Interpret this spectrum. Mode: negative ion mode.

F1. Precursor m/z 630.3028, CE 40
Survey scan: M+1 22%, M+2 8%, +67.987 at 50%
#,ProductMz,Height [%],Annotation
1,72.951,10,
2,80.895,10,
3,112.978,21,
4,112.984,62,C2H2NaO4-
5,300.995,100,
6,345.672,12,
-> Ion formula C28H50NNaO11P-; adduct and structure open. Another ion of the same compound would help confirm this. Retention time: 8.6 min.

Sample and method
Organism: Triticum aestivum
Acquired on: Thermo Q Exactive HF-X Orbitrap
Sample: strain: Zhoumai 22; method: negative polarity, C18; extract: 80% methanol; material: grain; chromatography: Reversed phase; Thermo Hypersil GOLD C18 (100 x 2.1mm, 1.9um); sample source: wheat grains
Title: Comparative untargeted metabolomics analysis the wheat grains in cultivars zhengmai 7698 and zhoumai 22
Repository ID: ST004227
